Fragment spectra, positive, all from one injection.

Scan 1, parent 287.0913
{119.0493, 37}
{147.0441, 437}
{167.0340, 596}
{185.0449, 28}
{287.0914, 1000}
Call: Sakuranetin, C16H14O5, [M+H]+, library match (level 2). SMILES COc1cc(O)c2c(c1)OC(c1ccc(O)cc1)CC2=O. Class: Flavonoids. tR 5.2 min.
Peaks:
- 119.0493 C8H7O+ (C8H8O4 lost)
- 147.0441 C9H7O2+ (C7H8O3 lost)
- 167.0340 C8H7O4+ (C8H8O lost)
- 287.0914 C16H15O5+ (precursor)

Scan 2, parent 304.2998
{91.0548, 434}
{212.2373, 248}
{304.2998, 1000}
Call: Benzododecinium, CCCCCCCCCCCC[N+](C)(C)Cc1ccccc1 or a close isomer (C21H38N, [M]+). Likely class: Benzene and substituted derivatives. tR 5.5 min.
Peaks:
- 91.0548 C7H7+
- 212.2373 C14H30N+ (C7H8 lost)
- 304.2998 C21H38N+ (precursor)
Chance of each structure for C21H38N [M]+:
- Benzododecinium, CCCCCCCCCCCC[N+](C)(C)Cc1ccccc1 (0.97)
- not listed (0.03)

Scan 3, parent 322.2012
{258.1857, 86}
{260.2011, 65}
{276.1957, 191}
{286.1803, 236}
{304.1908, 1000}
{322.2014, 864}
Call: Ion C18H28NO4+, likely [M+H]+ of C18H27NO4; structure open. tR 5.5 min.
Peaks:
- 258.1857 C17H24NO+ (CH2O2 + H2O lost)
- 260.2011 C17H26NO+ (CH2O3 lost)
- 276.1957 C17H26NO2+ (CH2O2 lost)
- 286.1803 C18H24NO2+ (2 H2O lost)
- 304.1908 C18H26NO3+ (H2O lost)
- 322.2014 C18H28NO4+ (precursor)

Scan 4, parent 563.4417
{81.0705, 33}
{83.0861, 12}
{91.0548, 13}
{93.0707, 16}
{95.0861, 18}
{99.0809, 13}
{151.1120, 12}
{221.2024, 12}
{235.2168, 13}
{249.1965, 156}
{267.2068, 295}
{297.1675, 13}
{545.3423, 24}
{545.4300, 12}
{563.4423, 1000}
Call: C33H59N2O5+ fits the precursor and fragments; [M+H]+ of C33H58N2O5. Structure not assigned. tR 5.5 min.
Peaks:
- 81.0705 C6H9+
- 83.0861 C6H11+
- 91.0548 C7H7+
- 93.0707 C7H9+
- 95.0861 C7H11+
- 99.0809 C6H11O+
- 151.1120 C10H15O+
- 221.2024 C14H25N2+
- 235.2168 C15H27N2+
- 249.1965 C15H25N2O+
- 267.2068 C15H27N2O2+
- 563.4423 C33H59N2O5+ (precursor)

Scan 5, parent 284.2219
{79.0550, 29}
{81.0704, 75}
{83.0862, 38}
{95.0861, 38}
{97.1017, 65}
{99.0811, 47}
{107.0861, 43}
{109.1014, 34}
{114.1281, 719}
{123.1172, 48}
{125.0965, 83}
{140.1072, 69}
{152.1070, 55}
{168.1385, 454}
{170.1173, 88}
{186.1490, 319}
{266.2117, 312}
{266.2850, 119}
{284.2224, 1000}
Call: The ion is C16H30NO3+. tR 5.5 min.
Peaks:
- 79.0550 C6H7+
- 81.0704 C6H9+
- 83.0862 C6H11+
- 95.0861 C7H11+ (C9H19NO3 lost)
- 97.1017 C7H13+ (C9H17NO3 lost)
- 99.0811 C6H11O+ (C10H19NO2 lost)
- 107.0861 C8H11+ (C8H19NO3 lost)
- 109.1014 C8H13+ (C8H17NO3 lost)
- 114.1281 C7H16N+ (C9H14O3 lost)
- 123.1172 C9H15+ (C7H15NO3 lost)
- 125.0965 C8H13O+ (C8H17NO2 lost)
- 140.1072 C8H14NO+ (C8H16O2 lost)
- 152.1070 C9H14NO+ (C7H16O2 lost)
- 168.1385 C10H18NO+ (C6H12O2 lost)
- 170.1173 C9H16NO2+ (C7H14O lost)
- 186.1490 C10H20NO2+ (C6H10O lost)
- 266.2117 C16H28NO2+ (H2O lost)
- 284.2224 C16H30NO3+ (precursor)

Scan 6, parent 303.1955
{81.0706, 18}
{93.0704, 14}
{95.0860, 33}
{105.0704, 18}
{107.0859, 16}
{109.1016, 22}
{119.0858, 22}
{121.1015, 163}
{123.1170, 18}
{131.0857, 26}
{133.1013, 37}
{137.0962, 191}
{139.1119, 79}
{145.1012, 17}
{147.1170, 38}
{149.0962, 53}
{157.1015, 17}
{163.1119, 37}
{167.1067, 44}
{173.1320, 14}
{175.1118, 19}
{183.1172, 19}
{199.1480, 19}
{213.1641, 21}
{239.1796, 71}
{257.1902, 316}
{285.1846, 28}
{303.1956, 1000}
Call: Ion C19H27O3+, likely [M+H]+ of C19H26O3; structure open. Likely class: Prenol lipids. tR 5.6 min.
Peaks:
- 81.0706 C6H9+
- 93.0704 C7H9+
- 95.0860 C7H11+
- 105.0704 C8H9+ (C11H18O3 lost)
- 107.0859 C8H11+ (C11H16O3 lost)
- 109.1016 C8H13+ (C11H14O3 lost)
- 119.0858 C9H11+ (C10H16O3 lost)
- 123.1170 C9H15+ (C10H12O3 lost)
- 131.0857 C10H11+ (C9H16O3 lost)
- 137.0962 C9H13O+ (C10H14O2 lost)
- 139.1119 C9H15O+ (C10H12O2 lost)
- 145.1012 C11H13+ (C8H14O3 lost)
- 147.1170 C11H15+ (C8H12O3 lost)
- 149.0962 C10H13O+ (C9H14O2 lost)
- 157.1015 C12H13+ (C7H14O3 lost)
- 163.1119 C11H15O+ (C8H12O2 lost)
- 167.1067 C10H15O2+ (C9H12O lost)
- 175.1118 C12H15O+ (C7H12O2 lost)
- 183.1172 C14H15+ (C5H12O3 lost)
- 199.1480 C15H19+ (C4H8O3 lost)
- 213.1641 C16H21+ (C3H6O3 lost)
- 239.1796 C18H23+ (CH2O2 + H2O lost)
- 257.1902 C18H25O+ (CH2O2 lost)
- 303.1956 C19H27O3+ (precursor)
Chance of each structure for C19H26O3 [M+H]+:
- CC1(C(=O)O)CCCC2(C)C3=CCC4CC3(CCC12)CC4=O (0.14)
- CC12CCCC3(COC1=O)C1CCC4CC1(CCC23)CC4=O (0.10)
- CC12CCCC3(OC1=O)C2CCC12CC(=O)C(CCC13C)C2 (0.05)
- not listed (0.71)

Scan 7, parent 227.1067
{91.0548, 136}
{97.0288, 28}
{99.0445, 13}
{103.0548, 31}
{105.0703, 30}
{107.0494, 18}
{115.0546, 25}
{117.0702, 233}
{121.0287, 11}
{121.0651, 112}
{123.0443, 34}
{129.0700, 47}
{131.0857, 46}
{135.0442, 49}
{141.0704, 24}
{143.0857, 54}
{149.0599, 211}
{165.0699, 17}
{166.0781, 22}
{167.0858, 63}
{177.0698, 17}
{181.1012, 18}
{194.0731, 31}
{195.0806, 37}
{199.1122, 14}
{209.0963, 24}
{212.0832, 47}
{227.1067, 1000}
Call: The ion is C15H15O2+. Likely class: Stilbenes. tR 5.6 min.
Peaks:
- 91.0548 C7H7+ (C8H8O2 lost)
- 97.0288 C5H5O2+ (C10H10 lost)
- 99.0445 C5H7O2+ (C10H8 lost)
- 103.0548 C8H7+ (C7H8O2 lost)
- 105.0703 C8H9+ (C7H6O2 lost)
- 107.0494 C7H7O+ (C8H8O lost)
- 115.0546 C9H7+ (C6H8O2 lost)
- 117.0702 C9H9+ (C6H6O2 lost)
- 121.0287 C7H5O2+ (C8H10 lost)
- 121.0651 C8H9O+ (C7H6O lost)
- 123.0443 C7H7O2+ (C8H8 lost)
- 129.0700 C10H9+ (C5H6O2 lost)
- 131.0857 C10H11+ (C5H4O2 lost)
- 135.0442 C8H7O2+ (C7H8 lost)
- 141.0704 C11H9+ (C4H6O2 lost)
- 143.0857 C11H11+ (C4H4O2 lost)
- 149.0599 C9H9O2+ (C6H6 lost)
- 165.0699 C13H9+ (C2H6O2 lost)
- 167.0858 C13H11+ (C2H4O2 lost)
- 177.0698 C14H9+ (CH6O2 lost)
- 181.1012 C14H13+ (CH2O2 lost)
- 194.0731 C14H10O+•
- 195.0806 C14H11O+ (CH4O lost)
- 199.1122 C14H15O+ (CO lost)
- 209.0963 C15H13O+ (H2O lost)
- 212.0832 C14H12O2+•
- 227.1067 C15H15O2+ (precursor)

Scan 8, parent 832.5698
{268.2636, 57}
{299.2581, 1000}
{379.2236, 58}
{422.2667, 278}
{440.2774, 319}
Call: Unassigned. tR 5.7 min.

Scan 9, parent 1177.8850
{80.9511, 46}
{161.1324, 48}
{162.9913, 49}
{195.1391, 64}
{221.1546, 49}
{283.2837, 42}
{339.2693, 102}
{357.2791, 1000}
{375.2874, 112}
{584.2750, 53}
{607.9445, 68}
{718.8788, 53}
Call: Unknown. tR 5.8 min.

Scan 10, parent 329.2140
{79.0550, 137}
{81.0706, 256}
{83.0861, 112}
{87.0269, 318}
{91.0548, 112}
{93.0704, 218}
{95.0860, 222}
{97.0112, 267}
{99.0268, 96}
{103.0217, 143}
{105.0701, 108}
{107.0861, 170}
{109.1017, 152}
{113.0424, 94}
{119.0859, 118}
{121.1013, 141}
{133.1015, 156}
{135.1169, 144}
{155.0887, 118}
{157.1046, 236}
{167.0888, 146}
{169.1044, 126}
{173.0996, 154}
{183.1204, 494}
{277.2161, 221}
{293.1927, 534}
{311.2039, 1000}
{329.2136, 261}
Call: The ion is C18H33O3S+. tR 5.8 min.
Peaks:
- 79.0550 C6H7+
- 81.0706 C6H9+
- 83.0861 C6H11+
- 87.0269 C4H7S+
- 91.0548 C7H7+
- 93.0704 C7H9+
- 95.0860 C7H11+
- 97.0112 C5H5S+
- 99.0268 C5H7S+
- 103.0217 C4H7OS+
- 105.0701 C8H9+
- 107.0861 C8H11+
- 109.1017 C8H13+
- 113.0424 C6H9S+
- 119.0859 C9H11+
- 135.1169 C10H15+ (C8H18O3S lost)
- 155.0887 C9H15S+ (C9H18O3 lost)
- 157.1046 C9H17S+ (C9H16O3 lost)
- 167.0888 C10H15S+ (C8H18O3 lost)
- 169.1044 C10H17S+ (C8H16O3 lost)
- 173.0996 C9H17OS+ (C9H16O2 lost)
- 183.1204 C11H19S+ (C7H14O3 lost)
- 277.2161 C18H29O2+ (H4OS lost)
- 311.2039 C18H31O2S+ (H2O lost)
- 329.2136 C18H33O3S+ (precursor)

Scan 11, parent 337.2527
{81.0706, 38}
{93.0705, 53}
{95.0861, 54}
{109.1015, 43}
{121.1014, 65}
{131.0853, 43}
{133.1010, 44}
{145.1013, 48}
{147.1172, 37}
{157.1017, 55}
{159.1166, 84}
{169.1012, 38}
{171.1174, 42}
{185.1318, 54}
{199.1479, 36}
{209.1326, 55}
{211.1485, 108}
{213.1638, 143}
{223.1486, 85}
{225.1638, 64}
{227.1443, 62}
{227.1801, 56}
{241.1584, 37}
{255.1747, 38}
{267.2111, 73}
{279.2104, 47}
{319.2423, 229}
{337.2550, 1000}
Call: The ion is C24H33O+. tR 5.8 min.
Peaks:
- 81.0706 C6H9+
- 93.0705 C7H9+
- 95.0861 C7H11+
- 109.1015 C8H13+
- 131.0853 C10H11+
- 145.1013 C11H13+ (C13H20O lost)
- 147.1172 C11H15+ (C13H18O lost)
- 157.1017 C12H13+ (C12H20O lost)
- 159.1166 C12H15+ (C12H18O lost)
- 169.1012 C13H13+ (C11H20O lost)
- 171.1174 C13H15+ (C11H18O lost)
- 199.1479 C15H19+ (C9H14O lost)
- 209.1326 C16H17+ (C8H16O lost)
- 211.1485 C16H19+ (C8H14O lost)
- 213.1638 C16H21+ (C8H12O lost)
- 223.1486 C17H19+ (C7H14O lost)
- 225.1638 C17H21+ (C7H12O lost)
- 227.1443 C16H19O+ (C8H14 lost)
- 227.1801 C17H23+ (C7H10O lost)
- 241.1584 C17H21O+ (C7H12 lost)
- 255.1747 C18H23O+ (C6H10 lost)
- 267.2111 C20H27+ (C4H6O lost)
- 319.2423 C24H31+ (H2O lost)
- 337.2550 C24H33O+ (precursor)

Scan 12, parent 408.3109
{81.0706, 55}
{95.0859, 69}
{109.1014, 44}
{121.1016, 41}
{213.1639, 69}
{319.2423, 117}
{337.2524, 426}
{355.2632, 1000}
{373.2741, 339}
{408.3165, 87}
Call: The ion is C24H42NO4+. Likely class: Steroids and steroid derivatives. tR 5.8 min.
Peaks:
- 81.0706 C6H9+
- 95.0859 C7H11+
- 109.1014 C8H13+
- 213.1639 C16H21+ (C8H21NO4 lost)
- 319.2423 C24H31+ (H11NO4 lost)
- 337.2524 C24H33O+ (H9NO3 lost)
- 355.2632 C24H35O2+ (2 H2O + NH3 lost)
- 373.2741 C24H37O3+ (H2O + NH3 lost)
- 408.3165 C24H42NO4+ (precursor)

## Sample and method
Sample origin: Mus musculus
Acquired on: Q Exactive
Health: healthy
Method: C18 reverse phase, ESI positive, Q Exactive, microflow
Material: feces
Diet phase: returned to normal diet
Time: day 75
Treatment: iron-supplemented diet (0.6% Fe)
Extract: methanol-water (4:1)
Title: 09182020 Mouse diet study microflow
Keywords: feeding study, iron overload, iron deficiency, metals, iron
